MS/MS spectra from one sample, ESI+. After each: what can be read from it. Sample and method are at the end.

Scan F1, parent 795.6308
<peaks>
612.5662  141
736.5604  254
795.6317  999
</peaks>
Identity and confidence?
Ion C44H89N2NaO6P+, likely [M+Na]+ of C44H89N2O6P; structure open. Class: Sphingolipids. (p = 0.95). Retention 7.6 min.

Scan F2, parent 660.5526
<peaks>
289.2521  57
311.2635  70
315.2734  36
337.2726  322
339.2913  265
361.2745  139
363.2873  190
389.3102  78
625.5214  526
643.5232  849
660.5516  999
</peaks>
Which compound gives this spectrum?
Fragments are those of a diacylglycerol. Mass fits DG 38:5, C41H70O5, as [M+NH4]+. Retention 7.6 min.

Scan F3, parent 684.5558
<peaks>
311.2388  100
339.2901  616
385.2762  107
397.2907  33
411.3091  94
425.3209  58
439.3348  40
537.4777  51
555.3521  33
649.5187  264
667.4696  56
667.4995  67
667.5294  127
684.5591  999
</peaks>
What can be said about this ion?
Level 3: DG 18:1_22:6 | C43H70O5 | [M+NH4]+. Retention 7.6 min.

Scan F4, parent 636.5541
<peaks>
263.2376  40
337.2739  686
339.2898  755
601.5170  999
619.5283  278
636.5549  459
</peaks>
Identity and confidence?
Fragments are those of a diacylglycerol. Mass fits DG 18:1_18:2, C39H70O5, as [M+NH4]+. Retention 7.7 min.

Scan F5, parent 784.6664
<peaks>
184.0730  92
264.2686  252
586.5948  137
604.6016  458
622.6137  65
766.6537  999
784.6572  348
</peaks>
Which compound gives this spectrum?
Ion C46H90NO8+, likely [M+H]+ of C46H89NO8; structure open. Class: Sphingolipids. (p = 1.00). Retention 8.0 min.

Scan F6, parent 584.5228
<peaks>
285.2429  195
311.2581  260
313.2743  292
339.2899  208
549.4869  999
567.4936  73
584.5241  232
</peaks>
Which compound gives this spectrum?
[M+NH4]+ of DG 32:1, C35H66O5 (rule-based lipid annotation). Retention 7.5 min.

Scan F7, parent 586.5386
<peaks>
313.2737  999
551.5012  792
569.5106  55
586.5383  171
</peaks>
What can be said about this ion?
diacylglycerol; DG 16:0_16:0; C35H68O5; [M+NH4]+. Branching and the place of the chain on the backbone are not determined. Retention 7.9 min.

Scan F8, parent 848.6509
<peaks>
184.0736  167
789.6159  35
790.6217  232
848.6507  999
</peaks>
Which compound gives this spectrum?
ether phosphatidylcholine; PC O-42:6; C50H90NO7P; [M+H]+. Retention 7.5 min.

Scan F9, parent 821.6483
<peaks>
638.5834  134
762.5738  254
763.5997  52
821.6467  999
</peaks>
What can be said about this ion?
Ion C46H91N2NaO6P+, likely [M+Na]+ of C46H91N2O6P; structure open. Class: Sphingolipids. (p = 0.98). Retention 7.6 min.

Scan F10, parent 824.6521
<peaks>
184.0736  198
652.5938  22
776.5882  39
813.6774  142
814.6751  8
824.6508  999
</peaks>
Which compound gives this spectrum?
ether phosphatidylcholine; PC O-40:4; C48H90NO7P; [M+H]+. Retention 7.8 min.

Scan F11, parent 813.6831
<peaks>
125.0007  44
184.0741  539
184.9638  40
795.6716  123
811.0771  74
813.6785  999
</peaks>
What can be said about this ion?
sphingomyelin; SM 42:2;O2; C47H93N2O6P; [M+H]+. Retention 7.7 min.

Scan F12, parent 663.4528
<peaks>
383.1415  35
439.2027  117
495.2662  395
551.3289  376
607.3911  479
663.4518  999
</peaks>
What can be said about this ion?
[M+H]+ of Tris(2,4-di-tert-butylphenyl)phosphate (C42H63O4P); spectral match. O(c1ccc(C(C)(C)C)cc1C(C)(C)C)P(=O)(Oc1ccc(C(C)(C)C)cc1C(C)(C)C)Oc1ccc(C(C)(C)C)cc1C(C)(C)C. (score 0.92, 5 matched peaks). Retention 7.7 min.

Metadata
Organism: Homo sapiens
This injection: treatment: electroconvulsive therapy; clinical group: treatment-resistant depression; time: about 3 weeks, before tenth ECT; material: blood plasma; method: QTOF positive mode
Project: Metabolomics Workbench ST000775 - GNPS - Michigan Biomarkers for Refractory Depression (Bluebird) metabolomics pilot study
